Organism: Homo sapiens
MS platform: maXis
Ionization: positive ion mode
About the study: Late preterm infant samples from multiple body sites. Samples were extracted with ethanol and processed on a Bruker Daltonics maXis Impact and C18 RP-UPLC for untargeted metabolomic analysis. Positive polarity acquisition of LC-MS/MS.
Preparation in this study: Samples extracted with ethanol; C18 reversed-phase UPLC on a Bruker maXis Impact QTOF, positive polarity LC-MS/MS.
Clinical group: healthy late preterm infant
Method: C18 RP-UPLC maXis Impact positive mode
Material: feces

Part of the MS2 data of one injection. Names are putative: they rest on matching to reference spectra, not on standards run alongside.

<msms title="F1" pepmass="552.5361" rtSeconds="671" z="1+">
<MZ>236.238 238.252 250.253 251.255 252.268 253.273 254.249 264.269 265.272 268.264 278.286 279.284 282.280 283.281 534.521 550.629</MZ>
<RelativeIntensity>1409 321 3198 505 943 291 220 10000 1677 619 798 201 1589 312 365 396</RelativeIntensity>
<label>"C16H30N+" "" "C17H32N+" "" "C17H34N+" "" "" "C18H34N+" "" "C17H34NO+" "C19H36N+" "" "C18H36NO+" "" "" ""</label>
</msms>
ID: Lipid: Cer 35:1;O2 (C35H69NO3, [M+H]+).

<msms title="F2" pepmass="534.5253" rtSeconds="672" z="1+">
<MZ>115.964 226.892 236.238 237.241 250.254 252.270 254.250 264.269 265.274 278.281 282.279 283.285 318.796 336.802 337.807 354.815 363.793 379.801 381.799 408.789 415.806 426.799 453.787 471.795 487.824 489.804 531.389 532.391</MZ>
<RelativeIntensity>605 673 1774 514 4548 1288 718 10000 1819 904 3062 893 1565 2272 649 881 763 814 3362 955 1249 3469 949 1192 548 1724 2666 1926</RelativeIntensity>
<label>"" "" "C16H30N+" "" "C17H32N+" "C17H34N+" "C16H32NO+" "C18H34N+" "" "" "C18H36NO+" "" "" "" "" "" "" "" "" "" "" "" "" "" "" "" "" ""</label>
</msms>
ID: Level 3: Cer 35:1;O2 | C35H69NO3 | [M+H-H2O]+.

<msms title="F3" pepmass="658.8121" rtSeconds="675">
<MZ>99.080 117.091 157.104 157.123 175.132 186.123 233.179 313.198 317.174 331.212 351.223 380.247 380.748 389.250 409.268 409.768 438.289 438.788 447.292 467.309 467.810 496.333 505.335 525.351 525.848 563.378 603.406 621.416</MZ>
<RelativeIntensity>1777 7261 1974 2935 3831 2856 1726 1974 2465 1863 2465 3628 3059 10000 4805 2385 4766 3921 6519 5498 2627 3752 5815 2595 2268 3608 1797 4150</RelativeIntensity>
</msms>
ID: No confident match or formula.

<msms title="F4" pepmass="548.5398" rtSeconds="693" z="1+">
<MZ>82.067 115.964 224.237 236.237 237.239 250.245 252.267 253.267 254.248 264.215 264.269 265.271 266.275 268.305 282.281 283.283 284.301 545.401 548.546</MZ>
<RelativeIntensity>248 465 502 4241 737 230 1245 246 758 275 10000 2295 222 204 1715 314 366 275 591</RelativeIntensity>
<label>"" "" "C15H30N+" "C16H30N+" "" "" "C17H34N+" "" "C16H32NO+" "" "C18H34N+" "" "" "" "C18H36NO+" "" "" "" "C36H70NO2+ (precursor)"</label>
</msms>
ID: Lipid: Cer 36:1;O2 (C36H71NO3, [M+H-H2O]+).

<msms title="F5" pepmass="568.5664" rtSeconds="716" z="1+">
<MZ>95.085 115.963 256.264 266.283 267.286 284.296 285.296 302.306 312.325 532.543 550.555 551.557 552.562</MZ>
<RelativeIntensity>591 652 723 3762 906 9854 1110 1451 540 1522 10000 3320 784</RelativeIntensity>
<label>"" "" "" "C18H36N+" "" "C18H38NO+" "" "C18H40NO2+" "" "C36H70NO+ (2 H2O lost)" "C36H72NO2+ (H2O lost)" "" ""</label>
</msms>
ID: [M+H]+ of Cer 36:0;O2, C36H73NO3; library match, given at the level the spectrum supports. Class: ceramide.
